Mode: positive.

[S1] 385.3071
94.0639|4
112.0752|100 <C6H10NO+>
113.0705|7 <C5H9N2O+>
129.0965|2
130.0850|7 <C6H12NO2+>
189.1252|2
325.2838|2
326.2766|7
327.2639|2
343.2903|6 <C19H39N2O3+ loss of C2H2O>
351.2943|2
367.2940|27 <C21H39N2O3+ loss of H2O>
368.3024|4
369.3034|3
385.3071|42 <C21H41N2O4+ (precursor)>
-> Formula only (level 4): ion C21H41N2O4+; adduct uncertain. It comes off at 19.9 min.

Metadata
Species: Bacteria (unidentified marine isolate)
Mass spectrometer: micrOTOF-Q II
Insecticidal activity class: B
Method: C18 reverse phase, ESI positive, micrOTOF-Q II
Medium: A1 liquid medium
Extract: ethyl acetate
Material: bacterial culture extract
Data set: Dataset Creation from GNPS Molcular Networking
